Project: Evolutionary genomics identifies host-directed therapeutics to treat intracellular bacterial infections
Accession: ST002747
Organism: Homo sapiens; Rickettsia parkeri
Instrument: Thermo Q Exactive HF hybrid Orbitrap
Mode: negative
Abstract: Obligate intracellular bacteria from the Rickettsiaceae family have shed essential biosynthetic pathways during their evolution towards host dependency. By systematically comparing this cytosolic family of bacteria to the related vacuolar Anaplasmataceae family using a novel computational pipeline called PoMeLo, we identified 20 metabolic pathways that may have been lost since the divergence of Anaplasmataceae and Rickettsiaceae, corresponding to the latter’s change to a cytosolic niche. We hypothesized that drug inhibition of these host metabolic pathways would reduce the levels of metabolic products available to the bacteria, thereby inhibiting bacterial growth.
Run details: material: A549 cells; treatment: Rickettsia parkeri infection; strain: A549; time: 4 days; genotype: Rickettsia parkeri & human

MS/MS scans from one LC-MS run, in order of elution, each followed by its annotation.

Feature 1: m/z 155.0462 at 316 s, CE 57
67.942 = 0.17, 70.030 = 0.72 = C3H4NO- (C3H3NO2 lost), 87.009 = 1.00 = C3H3O3- (C3H4N2 lost), 96.033 = 0.24 = C4H4N2O-•, 111.056 = 0.34 = C5H7N2O- (CO2 lost), 155.046 = 0.37 = C6H7N2O3- (precursor)
Annotation: Ion formula C6H7N2O3-; adduct and structure open. Estimated probability 0.97.

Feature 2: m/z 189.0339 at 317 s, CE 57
70.030 = 0.06 = C3H4NO- (C3H5NO2S lost), 74.025 = 1.00 = C2H4NO2- (C4H5NOS lost), 96.033 = 0.10, 99.056 = 0.25 = C4H7N2O- (C2H2O2S lost), 100.954 = 0.04, 111.056 = 0.18 = C5H7N2O- (CH2O2S lost)
143.046 = 0.63 = C5H7N2O3- (CH2S lost), 144.960 = 0.04, 155.046 = 0.90 = C6H7N2O3- (H2S lost), 189.034 = 0.22 = C6H9N2O3S- (precursor)
Annotation: Ion formula C6H9N2O3S-; adduct and structure open. Class: Carboxylic acids and derivatives. Estimated probability 1.00.

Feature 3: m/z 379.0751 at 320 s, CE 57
60.054 = 0.17, 74.025 = 0.47 = C2H4NO2-, 79.091 = 0.16, 79.962 = 0.16, 110.112 = 0.19, 110.899 = 0.16
143.046 = 0.33 = C5H7N2O3-, 155.046 = 0.42 = C6H7N2O3-, 189.034 = 1.00 = C6H9N2O3S- (C6H10N2O3S lost), 210.151 = 0.17
Annotation: Ion formula C12H19N4O6S2-; adduct and structure open. Class: Carboxylic acids and derivatives. Estimated probability 0.95.

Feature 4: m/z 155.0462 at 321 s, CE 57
70.030 = 1.00 = C3H4NO- (C3H3NO2 lost), 87.009 = 0.40 = C3H3O3- (C3H4N2 lost), 93.046 = 0.13 = C5H5N2- (CH2O3 lost), 94.030 = 0.16 = C5H4NO- (CH3NO2 lost), 95.025 = 0.11 = C4H3N2O- (C2H4O2 lost), 96.033 = 0.48 = C4H4N2O-•
109.041 = 0.35 = C5H5N2O- (CH2O2 lost), 111.056 = 0.61 = C5H7N2O- (CO2 lost), 155.046 = 0.34 = C6H7N2O3- (precursor)
Annotation: Ion formula C6H7N2O3-; adduct and structure open. Estimated probability 1.00.

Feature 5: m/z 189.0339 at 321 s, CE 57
70.030 = 0.10 = C3H4NO- (C3H5NO2S lost), 74.025 = 0.78 = C2H4NO2- (C4H5NOS lost), 96.033 = 0.12 = C4H4N2O-•, 99.056 = 0.22 = C4H7N2O- (C2H2O2S lost), 111.056 = 0.20 = C5H7N2O- (CH2O2S lost), 143.046 = 0.65 = C5H7N2O3- (CH2S lost)
155.046 = 1.00 = C6H7N2O3- (H2S lost), 189.034 = 0.24 = C6H9N2O3S- (precursor)
Annotation: Ion formula C6H9N2O3S-; adduct and structure open. Class: Carboxylic acids and derivatives. Estimated probability 1.00.

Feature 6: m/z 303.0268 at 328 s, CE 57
68.996 = 1.00 = CF3-, 105.090 = 0.28, 112.986 = 0.60 = C2F3O2- (C6H10N2O3S lost), 187.131 = 0.34, 240.140 = 0.28, 246.312 = 0.30
Annotation: Ion formula C8H10F3N2O5S-; adduct and structure open. Class: Carboxylic acids and derivatives. Another ion of the same compound would help confirm this. Estimated probability 0.98.

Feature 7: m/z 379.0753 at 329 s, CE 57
59.973 = 0.07, 74.025 = 0.29 = C2H4NO2-, 78.959 = 0.16, 143.046 = 0.23 = C5H7N2O3-, 155.047 = 0.39 = C6H7N2O3-, 189.034 = 1.00 = C6H9N2O3S- (C6H10N2O3S lost)
222.037 = 0.08 = C6H12N3O2S2- (C6H7NO4 lost)
Annotation: Ion formula C12H19N4O6S2-; adduct and structure open. Class: Carboxylic acids and derivatives. Estimated probability 0.95.

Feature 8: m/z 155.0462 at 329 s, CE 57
70.030 = 1.00 = C3H4NO- (C3H3NO2 lost), 84.046 = 0.07 = C4H6NO- (C2HNO2 lost), 87.009 = 0.08 = C3H3O3- (C3H4N2 lost), 93.046 = 0.16 = C5H5N2- (CH2O3 lost), 94.030 = 0.13 = C5H4NO- (CH3NO2 lost), 95.025 = 0.07 = C4H3N2O- (C2H4O2 lost)
96.033 = 0.40 = C4H4N2O-•, 96.970 = 0.15, 109.041 = 0.22 = C5H5N2O- (CH2O2 lost), 111.057 = 0.55 = C5H7N2O- (CO2 lost), 155.046 = 0.39 = C6H7N2O3- (precursor)
Annotation: Ion formula C6H7N2O3-; adduct and structure open. Estimated probability 1.00.

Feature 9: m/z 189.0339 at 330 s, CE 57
70.030 = 0.11 = C3H4NO- (C3H5NO2S lost), 74.025 = 0.99 = C2H4NO2- (C4H5NOS lost), 96.033 = 0.12 = C4H4N2O-•, 99.056 = 0.29 = C4H7N2O- (C2H2O2S lost), 111.056 = 0.23 = C5H7N2O- (CH2O2S lost), 143.046 = 0.73 = C5H7N2O3- (CH2S lost)
143.865 = 0.04, 155.046 = 1.00 = C6H7N2O3- (H2S lost), 189.034 = 0.26 = C6H9N2O3S- (precursor)
Annotation: Ion formula C6H9N2O3S-; adduct and structure open. Class: Carboxylic acids and derivatives. Estimated probability 1.00.

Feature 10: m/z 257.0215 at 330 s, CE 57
74.025 = 0.33 = C2H4NO2- (C5H6NNaO3S lost), 143.046 = 0.17 = C5H7N2O3- (C2H3NaO2S lost), 155.046 = 0.46 = C6H7N2O3- (CH3NaO2S lost), 189.034 = 1.00 = C6H9N2O3S- (CHNaO2 lost), 219.846 = 0.12, 220.844 = 0.23
221.842 = 0.24
Annotation: Ion C7H10N2NaO5S-, likely [M-H+HCOONa]- of C6H10N2O3S; structure open. Class: Carboxylic acids and derivatives. Another ion of the same compound would help confirm this. Estimated probability 0.91.

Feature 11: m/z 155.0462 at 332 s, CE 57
71.960 = 0.13, 75.886 = 0.11, 97.004 = 1.00 = C3HN2O2- (C3H6O lost), 114.031 = 0.69
Annotation: Ion formula C6H7N2O3-; adduct and structure open. Estimated probability 0.95.

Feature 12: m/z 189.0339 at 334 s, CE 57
61.988 = 0.04, 70.030 = 0.11 = C3H4NO- (C3H5NO2S lost), 74.025 = 1.00 = C2H4NO2- (C4H5NOS lost), 96.033 = 0.11 = C4H4N2O-•, 99.056 = 0.28 = C4H7N2O- (C2H2O2S lost), 100.954 = 0.05
109.041 = 0.03, 111.056 = 0.21 = C5H7N2O- (CH2O2S lost), 143.046 = 0.69 = C5H7N2O3- (CH2S lost), 143.865 = 0.08, 155.046 = 0.96 = C6H7N2O3- (H2S lost), 189.034 = 0.23 = C6H9N2O3S- (precursor)
Annotation: Ion formula C6H9N2O3S-; adduct and structure open. Class: Carboxylic acids and derivatives. Estimated probability 1.00.

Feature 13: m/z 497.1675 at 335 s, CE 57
79.957 = 0.19, 93.034 = 0.15 = C6H5O-, 108.022 = 0.32 = C6H4O2-•, 171.983 = 0.67 = C6H4O4S-•, 172.991 = 0.08 = C6H5O4S-, 417.208 = 0.04
452.281 = 0.04, 453.760 = 0.04, 497.168 = 1.00 = C24H33O7S2- (precursor)
Annotation: Ion C24H33O7S2-, likely [M-H]- of C24H34O7S2; structure open. Class: Benzene and substituted derivatives. Estimated probability 0.99.
Possible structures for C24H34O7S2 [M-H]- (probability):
4-dodecyl-2-(4-sulfophenoxy)benzenesulfonic acid, CCCCCCCCCCCCc1ccc(S(=O)(=O)O)c(Oc2ccc(S(=O)(=O)O)cc2)c1 22%
2-dodecyl-4-(4-sulfophenoxy)benzenesulfonic acid, CCCCCCCCCCCCc1cc(Oc2ccc(S(=O)(=O)O)cc2)ccc1S(=O)(=O)O 7%
2-dodecyl-6-(4-sulfophenoxy)benzenesulfonic acid, CCCCCCCCCCCCc1cccc(Oc2ccc(S(=O)(=O)O)cc2)c1S(=O)(=O)O 7%
2-dodecyl-3-(2-sulfophenoxy)benzenesulfonic acid, CCCCCCCCCCCCc1c(Oc2ccccc2S(=O)(=O)O)cccc1S(=O)(=O)O 5%
5-dodecyl-2-(4-sulfophenoxy)benzenesulfonic acid, CCCCCCCCCCCCc1ccc(Oc2ccc(S(=O)(=O)O)cc2)c(S(=O)(=O)O)c1 4%
none of these 55%

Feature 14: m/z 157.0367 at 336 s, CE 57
71.025 = 0.16 = C2H3N2O- (C2H2N2O2 lost), 97.004 = 1.00 = C3HN2O2- (CH4N2O lost), 114.031 = 0.91 = C3H4N3O2- (HNCO lost), 140.011 = 0.07 = C4H2N3O3- (NH3 lost)
Annotation: C4H6N4O3, seen as [M-H]-; assigned to Allantoin, NC(=O)NC1N=C(O)N=C1O. Class: Azoles. Estimated probability 0.96.
Possible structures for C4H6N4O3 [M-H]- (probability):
Allantoin, NC(=O)NC1N=C(O)N=C1O 96%
none of these 4%

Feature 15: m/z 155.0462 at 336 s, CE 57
55.046 = 0.57, 70.030 = 1.00 = C3H4NO- (C3H3NO2 lost), 96.033 = 0.58 = C4H4N2O-•, 111.056 = 0.74 = C5H7N2O- (CO2 lost), 132.003 = 0.70, 155.047 = 0.71 = C6H7N2O3- (precursor)
Annotation: Ion formula C6H7N2O3-; adduct and structure open. Estimated probability 0.92.

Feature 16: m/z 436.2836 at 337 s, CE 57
78.959 = 1.00 = O3P-, 140.012 = 0.14 = C2H7NO4P-, 196.038 = 0.10 = C5H11NO5P-, 239.238 = 0.10 = C16H31O- (C5H12NO5P lost), 436.283 = 0.62 = C21H43NO6P- (precursor)
Annotation: Ion C21H43NO6P-, likely [M-H]- of C21H44NO6P; structure open. Estimated probability 1.00.

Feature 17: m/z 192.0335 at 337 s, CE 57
61.988 = 0.10, 71.014 = 0.11 = C3H3O2- (C3H7NO2S lost), 102.948 = 0.10, 103.950 = 0.14, 107.912 = 0.09, 114.056 = 1.00 = C5H8NO2- (CH2O2S lost)
145.862 = 0.24, 153.854 = 0.10, 163.872 = 0.14
Annotation: Ion formula C6H10NO4S-; adduct and structure open. Class: Carboxylic acids and derivatives. Estimated probability 1.00.

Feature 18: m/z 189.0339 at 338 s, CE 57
70.030 = 0.11 = C3H4NO- (C3H5NO2S lost), 74.025 = 0.97 = C2H4NO2- (C4H5NOS lost), 85.930 = 0.04, 96.033 = 0.11 = C4H4N2O-•, 99.056 = 0.23 = C4H7N2O- (C2H2O2S lost), 100.953 = 0.12
111.056 = 0.20 = C5H7N2O- (CH2O2S lost), 143.046 = 0.73 = C5H7N2O3- (CH2S lost), 143.865 = 0.13, 155.046 = 1.00 = C6H7N2O3- (H2S lost), 161.876 = 0.05, 189.033 = 0.23 = C6H9N2O3S- (precursor)
Annotation: Ion C6H9N2O3S-, likely [M-H]- of C6H10N2O3S; structure open. Class: Carboxylic acids and derivatives. Estimated probability 1.00.
Possible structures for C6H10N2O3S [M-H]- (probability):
2-[[(4R)-1,3-thiazolidine-4-carbonyl]amino]acetic acid, O=C(O)CNC(=O)C1CSCN1 (in silico) 23%
none of these 77%

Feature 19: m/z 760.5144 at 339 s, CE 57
78.959 = 1.00 = O3P-, 103.014 = 0.03, 147.117 = 0.04, 152.996 = 0.23 = C3H6O5P-, 202.811 = 0.04, 253.218 = 0.10 = C16H29O2-
255.233 = 0.10 = C16H31O2-, 281.248 = 0.04 = C18H33O2-, 283.264 = 0.25 = C18H35O2-, 391.227 = 0.06 = C26H31O3-, 419.259 = 0.17, 419.466 = 0.04
673.480 = 0.55 = C37H70O8P- (C3H5NO2 lost), 760.513 = 0.12 = C40H75NO10P- (precursor)
Annotation: phosphatidylserine; PS 34:1; C40H76NO10P; [M-H]-.

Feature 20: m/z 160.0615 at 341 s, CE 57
88.041 = 0.91 = C3H6NO2- (C3H4O2 lost), 104.925 = 0.16, 116.071 = 0.51 = C5H10NO2- (CO2 lost), 160.061 = 1.00 = C6H10NO4- (precursor)
Annotation: Ion formula C6H10NO4-; adduct and structure open. Estimated probability 0.99.

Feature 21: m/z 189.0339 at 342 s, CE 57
70.030 = 0.08 = C3H4NO- (C3H5NO2S lost), 74.025 = 0.77 = C2H4NO2- (C4H5NOS lost), 96.033 = 0.15 = C4H4N2O-•, 99.056 = 0.28 = C4H7N2O- (C2H2O2S lost), 100.953 = 0.17, 110.985 = 0.06
111.057 = 0.20 = C5H7N2O- (CH2O2S lost), 143.046 = 0.61 = C5H7N2O3- (CH2S lost), 143.865 = 0.14, 155.046 = 1.00 = C6H7N2O3- (H2S lost), 161.877 = 0.07, 189.034 = 0.25 = C6H9N2O3S- (precursor)
Annotation: Ion C6H9N2O3S-, likely [M-H]- of C6H10N2O3S; structure open. Class: Carboxylic acids and derivatives. Estimated probability 1.00.
Possible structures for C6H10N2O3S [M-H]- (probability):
2-[[(4R)-1,3-thiazolidine-4-carbonyl]amino]acetic acid, O=C(O)CNC(=O)C1CSCN1 (in silico) 23%
none of these 77%

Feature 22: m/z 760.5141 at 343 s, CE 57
78.959 = 1.00 = O3P-, 96.969 = 0.05 = H2O4P-, 152.996 = 0.31 = C3H6O5P-, 253.217 = 0.16 = C16H29O2-, 255.233 = 0.17 = C16H31O2-, 281.249 = 0.05 = C18H33O2-
283.264 = 0.34 = C18H35O2-, 389.210 = 0.06 = C19H34O6P-, 391.226 = 0.07 = C19H36O6P-, 403.304 = 0.03, 419.256 = 0.21 = C21H40O6P-, 437.268 = 0.04 = C21H42O7P-
673.482 = 0.72 = C37H70O8P- (C3H5NO2 lost), 760.512 = 0.18 = C40H75NO10P- (precursor)
Annotation: Fragments are those of a phosphatidylserine. Mass fits PS 34:1, C40H76NO10P, as [M-H]-.

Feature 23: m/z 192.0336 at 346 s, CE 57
64.013 = 0.05, 71.014 = 0.11 = C3H3O2- (C3H7NO2S lost), 103.949 = 0.07, 114.056 = 1.00 = C5H8NO2- (CH2O2S lost), 145.862 = 0.12, 158.046 = 0.07 = C6H8NO4- (H2S lost)
163.873 = 0.08, 169.111 = 0.05, 192.032 = 0.18 = C6H10NO4S- (precursor)
Annotation: Ion C6H10NO4S-, likely [M-H]- of C6H11NO4S; structure open. Class: Carboxylic acids and derivatives. Estimated probability 0.97.
Possible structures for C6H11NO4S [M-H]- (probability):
2-(1-carboxyethylamino)-3-sulfanylpropanoic acid, CC(NC(CS)C(=O)O)C(=O)O 16%
Lactoylcysteine, CC(O)C(=O)NC(CS)C(=O)O 16%
none of these 68%

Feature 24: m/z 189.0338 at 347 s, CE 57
69.085 = 0.13, 70.030 = 0.13 = C3H4NO- (C3H5NO2S lost), 74.025 = 0.85 = C2H4NO2- (C4H5NOS lost), 99.056 = 0.24 = C4H7N2O- (C2H2O2S lost), 100.953 = 0.41, 120.991 = 0.13
143.046 = 0.72 = C5H7N2O3- (CH2S lost), 143.865 = 0.33, 144.944 = 0.20, 155.046 = 1.00 = C6H7N2O3- (H2S lost), 189.034 = 0.24 = C6H9N2O3S- (precursor)
Annotation: Ion C6H9N2O3S-, likely [M-H]- of C6H10N2O3S; structure open. Class: Carboxylic acids and derivatives. Estimated probability 0.96.
Possible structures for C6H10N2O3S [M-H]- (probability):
2-[[(4R)-1,3-thiazolidine-4-carbonyl]amino]acetic acid, O=C(O)CNC(=O)C1CSCN1 (in silico) 23%
none of these 77%

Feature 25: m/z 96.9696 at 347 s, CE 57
78.959 = 1.00 = O3P- (H2O lost), 96.970 = 0.14 = H2O4P- (precursor)
Annotation: Ion formula H2O4P-; adduct and structure open. May be an in-source fragment. Estimated probability 0.98.

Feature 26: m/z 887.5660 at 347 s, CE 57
78.959 = 1.00 = O3P-, 96.969 = 0.09 = H2O4P-, 152.995 = 0.10 = C3H6O5P-, 241.012 = 0.12 = C6H10O8P-, 283.265 = 0.18 = C18H35O2-, 305.248 = 0.06 = C20H33O2-
581.317 = 0.03
Annotation: Ion C47H84O13P-, likely [M-H]- of C47H85O13P; structure open. Class: Glycerophospholipids. Estimated probability 0.97.

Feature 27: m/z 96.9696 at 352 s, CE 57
78.959 = 1.00 = O3P- (H2O lost), 96.969 = 0.14 = H2O4P- (precursor)
Annotation: Ion formula H2O4P-; adduct and structure open. May be an in-source fragment. Estimated probability 0.98.

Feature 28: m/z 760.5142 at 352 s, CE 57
78.959 = 1.00 = O3P-, 96.970 = 0.04 = H2O4P-, 152.996 = 0.29 = C3H6O5P-, 219.923 = 0.04, 253.216 = 0.09, 255.233 = 0.12 = C16H31O2-
283.264 = 0.38 = C18H35O2-, 302.702 = 0.05, 391.226 = 0.05 = C19H36O6P-, 419.256 = 0.12 = C21H40O6P-, 588.559 = 0.04, 673.482 = 0.37 = C37H70O8P- (C3H5NO2 lost)
699.346 = 0.05, 760.509 = 0.10 = C40H75NO10P- (precursor)
Annotation: Fragments are those of a phosphatidylserine. Mass fits PS 16:1_18:0, C40H76NO10P, as [M-H]-. Double-bond positions are not determined.

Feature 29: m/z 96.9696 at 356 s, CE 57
78.959 = 1.00 = O3P- (H2O lost), 96.970 = 0.12 = H2O4P- (precursor)
Annotation: Ion formula H2O4P-; adduct and structure open. May be an in-source fragment. Estimated probability 0.98.

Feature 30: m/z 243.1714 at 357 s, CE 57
104.909 = 0.03, 130.087 = 0.27 = C6H12NO2- (C6H11NO lost), 199.182 = 0.12 = C11H23N2O- (CO2 lost), 243.171 = 1.00 = C12H23N2O3- (precursor)
Annotation: Ion C12H23N2O3-, likely [M-H]- of C12H24N2O3; structure open. Class: Carboxylic acids and derivatives. Estimated probability 0.95.

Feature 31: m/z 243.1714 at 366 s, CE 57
114.092 = 0.01 = C6H12NO- (C6H11NO2 lost), 123.919 = 0.01, 129.103 = 0.02 = C6H13N2O- (C6H10O2 lost), 130.087 = 0.16 = C6H12NO2- (C6H11NO lost), 142.980 = 0.01, 199.182 = 0.11 = C11H23N2O- (CO2 lost)
220.823 = 0.01, 243.171 = 1.00 = C12H23N2O3- (precursor)
Annotation: Ion formula C12H23N2O3-; adduct and structure open. Class: Carboxylic acids and derivatives. Estimated probability 1.00.

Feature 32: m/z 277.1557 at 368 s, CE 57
129.103 = 0.50 = C6H13N2O- (C9H8O2 lost), 144.068 = 0.08 = C9H8N2-•, 147.045 = 0.13 = C9H7O2- (C6H14N2O lost), 164.072 = 0.14 = C9H10NO2- (C6H11NO lost), 192.990 = 0.06, 277.156 = 1.00 = C15H21N2O3- (precursor)
Annotation: Ion formula C15H21N2O3-; adduct and structure open. Class: Carboxylic acids and derivatives. Estimated probability 1.00.

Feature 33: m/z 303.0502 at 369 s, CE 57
135.031 = 1.00, 163.892 = 0.10, 267.074 = 0.89 = C10H11N4O5- (HCl lost), 281.153 = 0.11
Annotation: Ion formula C10H12ClN4O5-; adduct and structure open. Estimated probability 0.92.
Possible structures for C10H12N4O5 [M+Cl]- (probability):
Allopurinol riboside, OCC1OC(n2ncc3c(O)ncnc32)C(O)C1O 30%
Inosine, O=c1nc[nH]c2c1ncn2C1OC(CO)C(O)C1O 13%
O=c1ncn(C2OC(CO)C(O)C2O)c2nc[nH]c12 10%
O=c1[nH]cnc2ncn(C3OC(CO)C(O)C3O)c12 6%
none of these 41%
